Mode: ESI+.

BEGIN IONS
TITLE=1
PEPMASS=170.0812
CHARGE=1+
84.0446 7 C4H6NO+ loss of C4H6O2
114.0551 9 C5H8NO2+ loss of C3H4O
124.0758 5 C7H10NO+ loss of CH2O2
126.0550 26 C6H8NO2+ loss of C2H4O
138.0550 6 C7H8NO2+ loss of CH4O
142.0500 21 C6H8NO3+ loss of C2H4
146.9962 2
152.0341 3
152.0707 8 C8H10NO2+ loss of H2O
170.0813 100 precursor
END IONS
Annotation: Ion formula C8H12NO3+; adduct and structure open. Confidence 1.00. It comes off at 0.4 min.

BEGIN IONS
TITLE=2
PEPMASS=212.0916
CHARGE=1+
87.0442 65 C4H7O2+ loss of C6H7NO2
126.0551 100 C6H8NO2+ loss of C4H6O2
152.0708 4
166.0501 3
166.0863 5 C9H12NO2+ loss of CH2O2
180.0653 4 C9H10NO3+ loss of CH4O
194.0446 7
194.0812 25 C10H12NO3+ loss of H2O
212.0918 97 precursor
END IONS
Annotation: C10H14NO4+; most likely C10H13NO4 as [M+H]+. No structure assigned. Confidence 0.90. It comes off at 0.4 min.
Structure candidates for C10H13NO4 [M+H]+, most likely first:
4-(3-hydroxy-2-methyl-4-oxo-1-pyridinyl)butanoic acid, Cc1c(O)c(=O)ccn1CCCC(=O)O 0.12
4-[5-hydroxy-2-(hydroxymethyl)pyridin-1-ium-1-yl]butanoate, O=C([O-])CCC[n+]1cc(O)ccc1CO 0.04
none of these 0.84

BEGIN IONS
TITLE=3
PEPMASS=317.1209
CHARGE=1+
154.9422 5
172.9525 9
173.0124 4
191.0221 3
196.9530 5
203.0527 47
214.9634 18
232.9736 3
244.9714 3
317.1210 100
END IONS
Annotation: No annotation. It comes off at 0.4 min.

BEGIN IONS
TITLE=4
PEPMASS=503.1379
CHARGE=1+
177.0161 25 C7H6NaO4+
178.0239 11 C7H7NaO4+•
282.1704 6
340.0772 10
341.0847 100 C13H18NaO9+ loss of C6H10O5
356.7047 8
436.7585 7
503.1362 95 precursor
END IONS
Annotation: C19H28NaO14+; most likely C19H28O14 as [M+Na]+. No structure assigned. Class: Organooxygen compounds. Confidence 0.97. It comes off at 0.4 min.
Structure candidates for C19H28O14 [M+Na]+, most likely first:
COc1cc(O)cc(OC2OC(CO)C(O)C(O)C2O)c1OC1OC(CO)C(O)C(O)C1O (in silico) 0.11
COc1c(OC2OC(CO)C(O)C(O)C2O)ccc(OC2OC(CO)C(O)C(O)C2O)c1O (in silico) 0.04
COc1cc(OC2OC(CO)C(O)C(O)C2O)cc(O)c1OC1OC(CO)C(O)C(O)C1O (in silico) 0.04
none of these 0.81

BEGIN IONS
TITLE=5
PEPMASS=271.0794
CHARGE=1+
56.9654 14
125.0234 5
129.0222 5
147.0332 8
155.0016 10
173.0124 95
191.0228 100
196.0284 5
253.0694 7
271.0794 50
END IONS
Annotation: Not annotated. It comes off at 0.4 min.

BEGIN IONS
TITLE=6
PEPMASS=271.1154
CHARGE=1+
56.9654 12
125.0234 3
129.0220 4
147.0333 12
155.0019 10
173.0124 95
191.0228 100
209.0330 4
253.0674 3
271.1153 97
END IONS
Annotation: No confident match or formula. It comes off at 0.4 min.

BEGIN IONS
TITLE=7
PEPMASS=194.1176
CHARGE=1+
58.0657 12 C3H8N+ loss of C8H8O2
87.0443 9 C4H7O2+ loss of C7H9N
89.0600 5
107.0493 2 C7H7O+ loss of C4H9NO
108.0809 10 C7H10N+ loss of C4H6O2
135.0442 42 C8H7O2+ loss of C3H9N
148.0755 2 C9H10NO+ loss of C2H6O
176.0702 4
176.1066 3 C11H14NO+ loss of H2O
194.1178 100 precursor
END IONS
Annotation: Ion formula C11H16NO2+; adduct and structure open. Confidence 1.00. It comes off at 0.4 min.

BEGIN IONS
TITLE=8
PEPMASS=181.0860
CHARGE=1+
93.0702 25 C7H9+ loss of C3H4O3
95.0494 23 C6H7O+ loss of C4H6O2
99.0442 36 C5H7O2+ loss of C5H6O
107.0857 24 C8H11+ loss of C2H2O3
121.0650 43 C8H9O+ loss of C2H4O2
135.0805 97 C9H11O+ loss of CH2O2
137.0598 29 C8H9O2+ loss of C2H4O
139.0755 44 C8H11O2+ loss of C2H2O
163.0755 54 C10H11O2+ loss of H2O
181.0860 100 precursor
END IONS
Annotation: Ion formula C10H13O3+; adduct and structure open. Confidence 1.00. It comes off at 0.5 min.

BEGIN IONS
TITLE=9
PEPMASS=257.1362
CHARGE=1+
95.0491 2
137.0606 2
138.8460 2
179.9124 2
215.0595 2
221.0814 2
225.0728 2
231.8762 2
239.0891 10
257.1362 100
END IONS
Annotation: Unassigned. It comes off at 0.6 min.

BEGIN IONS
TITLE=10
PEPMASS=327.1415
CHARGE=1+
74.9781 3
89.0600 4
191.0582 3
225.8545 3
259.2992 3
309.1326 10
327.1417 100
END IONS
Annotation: Not annotated. It comes off at 0.6 min.

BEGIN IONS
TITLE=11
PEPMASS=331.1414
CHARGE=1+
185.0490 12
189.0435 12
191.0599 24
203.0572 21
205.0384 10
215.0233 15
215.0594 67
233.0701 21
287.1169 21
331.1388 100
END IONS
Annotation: No annotation. It comes off at 0.6 min.

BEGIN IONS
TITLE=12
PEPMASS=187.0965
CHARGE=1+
81.0702 66 C6H9+ loss of C3H6O4
95.0856 20 C7H11+ loss of C2H4O4
99.0806 48 C6H11O+ loss of C3H4O3
109.0650 40 C7H9O+ loss of C2H6O3
123.0806 35 C8H11O+ loss of CH2O2 + H2O
127.0755 39 C7H11O2+ loss of C2H4O2
141.0912 100 C8H13O2+ loss of CH2O2
151.0755 15 C9H11O2+ loss of 2 H2O
169.0861 34 C9H13O3+ loss of H2O
187.0948 22 precursor
END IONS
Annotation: C9H15O4+; most likely C9H14O4 as [M+H]+. No structure assigned. Confidence 0.96. It comes off at 0.6 min.

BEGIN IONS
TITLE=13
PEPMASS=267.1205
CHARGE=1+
77.9439 1
209.0788 15 C9H14NaO4+ loss of C3H6O
226.0435 1
249.1098 2 C12H18NaO4+ loss of H2O
267.1206 100 precursor
END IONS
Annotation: Ion formula C12H20NaO5+; adduct and structure open. Confidence 0.93. It comes off at 0.6 min.

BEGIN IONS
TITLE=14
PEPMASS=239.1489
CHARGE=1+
89.0598 100 C4H9O2+ loss of C6H14O4
107.0704 3
133.0860 39 C6H13O3+ loss of C4H10O3
151.0966 3
177.1122 4
239.1487 7 precursor
END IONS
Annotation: Ion formula C10H23O6+; adduct and structure open. Class: Organooxygen compounds. Possibly formed in the source. Confidence 1.00. It comes off at 0.7 min.

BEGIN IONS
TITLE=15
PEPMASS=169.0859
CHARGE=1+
81.0702 43 C6H9+ loss of C3H4O3
95.0856 37 C7H11+ loss of C2H2O3
99.0442 25 C5H7O2+ loss of C4H6O
99.0806 35 C6H11O+ loss of C3H2O2
109.0649 89 C7H9O+ loss of C2H4O2
111.0442 22 C6H7O2+ loss of C3H6O
123.0805 74 C8H11O+ loss of CH2O2
141.0911 100 C8H13O2+ loss of CO
151.0756 46 C9H11O2+ loss of H2O
169.0861 51 precursor
END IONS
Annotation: Ion formula C9H13O3+; adduct and structure open. Confidence 1.00. It comes off at 0.7 min.
Structure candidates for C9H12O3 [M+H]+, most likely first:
3-methyl-2-(3-oxobutyl)-2H-furan-5-one, CC(=O)CCC1OC(=O)C=C1C 0.18
Epoxyoxophorone, CC1(C)CC(=O)C2OC2(C)C1=O 0.04
2-(3-oxobutyl)cyclopentane-1,3-dione, CC(=O)CCC1C(=O)CCC1=O 0.03
CC(=O)CCC1=C(C)COC1=O (in silico) 0.03
none of these 0.72

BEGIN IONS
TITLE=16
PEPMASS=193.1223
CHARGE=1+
93.0700 26 C7H9+ loss of C5H8O2
95.0492 17 C6H7O+ loss of C6H10O
105.0699 26 C8H9+ loss of C4H8O2
133.0648 21 C9H9O+ loss of C3H8O
133.1013 100 C10H13+ loss of C2H4O2
135.0805 33 C9H11O+ loss of C3H6O
147.0803 24 C10H11O+ loss of C2H6O
151.1120 17 C10H15O+ loss of C2H2O
175.1117 19 C12H15O+ loss of H2O
193.1225 59 precursor
END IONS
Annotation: Ion formula C12H17O2+; adduct and structure open. Confidence 1.00. It comes off at 0.8 min.
Structure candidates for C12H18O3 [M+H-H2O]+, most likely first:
Jasmonic acid, CCC=CCC1C(=O)CCC1CC(=O)O 0.11
none of these 0.89

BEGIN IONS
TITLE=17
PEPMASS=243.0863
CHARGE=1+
123.0442 15 C7H7O2+ loss of C4H8O4
137.0598 17 C8H9O2+ loss of C3H6O4
140.0468 60 C7H8O3+•
155.0703 100 C8H11O3+ loss of C3H4O3
165.0548 17 C9H9O3+ loss of C2H6O3
181.0497 64 C9H9O4+ loss of C2H6O2
193.0495 25 C10H9O4+ loss of CH6O2
207.0656 24 C11H11O4+ loss of 2 H2O
215.0592 44
243.0863 15 precursor
END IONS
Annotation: C11H15O6+; most likely C11H14O6 as [M+H]+. No structure assigned. Class: Organooxygen compounds. Confidence 0.99. It comes off at 0.9 min.
Structure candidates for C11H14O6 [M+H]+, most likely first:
2,3-dihydroxy-1-(4-hydroxy-3,5-dimethoxyphenyl)propan-1-one, COc1cc(C(=O)C(O)CO)cc(OC)c1O 0.48
methyl 2-hydroxy-2-(4-hydroxy-3,5-dimethoxyphenyl)acetate, COC(=O)C(O)c1cc(OC)c(O)c(OC)c1 0.04
none of these 0.48

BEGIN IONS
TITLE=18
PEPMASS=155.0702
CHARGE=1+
81.0701 39 C6H9+ loss of C2H2O3
95.0492 45 C6H7O+ loss of C2H4O2
95.0856 27
97.0649 58 C6H9O+ loss of C2H2O2
99.0441 55 C5H7O2+ loss of C3H4O
109.0649 46 C7H9O+ loss of CH2O2
111.0441 94 C6H7O2+ loss of C2H4O
113.9638 27
137.0597 23 C8H9O2+ loss of H2O
155.0703 100 precursor
END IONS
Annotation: Ion formula C8H11O3+; adduct and structure open. Confidence 1.00. It comes off at 1.0 min.

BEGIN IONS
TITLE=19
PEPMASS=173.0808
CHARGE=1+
56.9653 15
81.0700 53 C6H9+ loss of C2H4O4
109.0649 77 C7H9O+ loss of CH2O2 + H2O
111.0442 29 C6H7O2+ loss of C2H6O2
127.0755 40 C7H11O2+ loss of CH2O2
130.0462 15
137.0598 100 C8H9O2+ loss of 2 H2O
150.0141 23
155.0700 27 C8H11O3+ loss of H2O
173.0826 20 precursor
END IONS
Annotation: Ion formula C8H13O4+; adduct and structure open. Confidence 1.00. It comes off at 1.0 min.

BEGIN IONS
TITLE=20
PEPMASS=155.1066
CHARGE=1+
81.0701 47 C6H9+ loss of C3H6O2
95.0492 40 C6H7O+ loss of C3H8O
95.0856 43 C7H11+ loss of C2H4O2
97.0649 74 C6H9O+ loss of C3H6O
99.0441 64 C5H7O2+ loss of C4H8
109.0649 46 C7H9O+ loss of C2H6O
111.0441 100 C6H7O2+ loss of C3H8
113.9637 29
129.0546 23
155.1066 99 precursor
END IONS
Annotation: Ion formula C9H15O2+; adduct and structure open. Confidence 1.00. It comes off at 1.0 min.

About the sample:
Acquired on: Q Exactive
Run type: blank
Dataset: Bacteriophage
Tags: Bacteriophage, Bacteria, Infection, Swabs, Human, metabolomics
